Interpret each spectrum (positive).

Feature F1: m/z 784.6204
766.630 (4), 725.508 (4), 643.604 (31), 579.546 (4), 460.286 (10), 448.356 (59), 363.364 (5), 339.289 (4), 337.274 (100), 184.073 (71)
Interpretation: The ion is C45H87NO7P+. Estimated probability 0.97. Observed at 8.4 min.
Assigned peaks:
- 643.604 C43H79O3+ loss of C2H8NO4P
- 460.286 C23H43NO6P+
- 448.356 C24H51NO4P+
- 363.364 C25H47O+
- 337.274 C21H37O3+
- 184.073 C5H15NO4P+

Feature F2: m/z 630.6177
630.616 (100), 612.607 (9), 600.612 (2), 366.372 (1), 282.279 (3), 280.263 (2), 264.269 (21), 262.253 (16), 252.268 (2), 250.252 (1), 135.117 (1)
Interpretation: Lipid: Cer 42:2;O2 (C42H81NO3, [M+H-H2O]+). Observed at 8.6 min.
Assigned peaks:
- 630.616 C42H80NO2+ (precursor)
- 612.607 C42H78NO+ loss of H2O
- 600.612 C41H78NO+ loss of CH2O
- 282.279 C18H36NO+
- 280.263 C18H34NO+
- 264.269 C18H34N+
- 262.253 C18H32N+

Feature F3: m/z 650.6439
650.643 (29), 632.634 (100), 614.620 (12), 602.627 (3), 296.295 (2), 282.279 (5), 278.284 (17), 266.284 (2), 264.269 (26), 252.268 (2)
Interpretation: The ion is C42H84NO3+. Class: Sphingolipids. Estimated probability 1.00. Observed at 8.9 min.
Assigned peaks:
- 650.643 C42H84NO3+ (precursor)
- 632.634 C42H82NO2+ loss of H2O
- 282.279 C18H36NO+
- 278.284 C19H36N+
- 264.269 C18H34N+

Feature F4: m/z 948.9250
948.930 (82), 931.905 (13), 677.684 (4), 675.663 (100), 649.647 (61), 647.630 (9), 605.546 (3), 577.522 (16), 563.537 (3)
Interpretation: Tentative composition C61H122NO5+. Observed at 12.2 min.
Assigned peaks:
- 948.930 C61H122NO5+ (precursor)
- 931.905 C61H119O5+ loss of NH3
- 677.684 C45H89O3+
- 675.663 C45H87O3+
- 649.647 C43H85O3+

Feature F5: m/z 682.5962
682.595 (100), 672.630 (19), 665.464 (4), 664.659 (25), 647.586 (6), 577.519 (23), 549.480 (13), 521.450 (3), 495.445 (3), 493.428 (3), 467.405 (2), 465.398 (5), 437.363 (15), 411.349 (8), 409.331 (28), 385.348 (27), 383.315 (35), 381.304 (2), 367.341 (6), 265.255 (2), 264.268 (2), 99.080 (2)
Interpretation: Level 4: C41H80NO6+. Observed at 8.9 min.
Assigned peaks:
- 682.595 C41H80NO6+ (precursor)
- 647.586 C41H77NO4+•
- 577.519 C37H69O4+ loss of C4H11NO2
- 549.480 C34H63NO4+•
- 493.428 C31H57O4+ loss of C10H23NO2
- 437.363 C27H49O4+
- 411.349 C25H47O4+
- 409.331 C25H45O4+
- 383.315 C23H43O4+
- 264.268 C18H34N+
- 99.080 C6H11O+

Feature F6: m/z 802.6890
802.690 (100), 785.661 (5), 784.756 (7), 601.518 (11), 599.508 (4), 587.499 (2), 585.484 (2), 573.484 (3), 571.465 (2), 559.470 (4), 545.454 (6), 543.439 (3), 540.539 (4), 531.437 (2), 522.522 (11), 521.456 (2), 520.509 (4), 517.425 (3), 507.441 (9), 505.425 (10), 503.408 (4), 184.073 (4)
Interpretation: The ion is best explained as C50H92NO6+. Observed at 9.6 min.
Assigned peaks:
- 802.690 C50H92NO6+ (precursor)
- 601.518 C39H69O4+
- 599.508 C39H67O4+
- 543.439 C35H59O4+
- 540.539 C34H70NO3+
- 521.456 C33H61O4+
- 520.509 C34H66NO2+
- 517.425 C33H57O4+
- 507.441 C32H59O4+
- 505.425 C32H57O4+
- 503.408 C32H55O4+
- 184.073 C9H12O4+•

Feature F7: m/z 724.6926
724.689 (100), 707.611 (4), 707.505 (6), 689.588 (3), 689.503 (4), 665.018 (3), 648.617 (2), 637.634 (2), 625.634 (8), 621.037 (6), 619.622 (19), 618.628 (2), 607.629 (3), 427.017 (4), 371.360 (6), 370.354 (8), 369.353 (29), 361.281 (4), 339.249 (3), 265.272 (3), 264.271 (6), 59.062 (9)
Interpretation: Fragments are those of a cholesteryl ester. Mass fits CE 22:1, C49H86O2, as [M+NH4]+. Observed at 8.8 min.
Assigned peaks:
- 637.634 C45H81O+ loss of C4H9NO
- 619.622 C45H79+ loss of C4H11NO2
- 369.353 C27H45+

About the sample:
Source: Homo sapiens
Run details: clinical group: bipolar disorder (type I); material: fasted plasma; method: positive mode QTOF
Project: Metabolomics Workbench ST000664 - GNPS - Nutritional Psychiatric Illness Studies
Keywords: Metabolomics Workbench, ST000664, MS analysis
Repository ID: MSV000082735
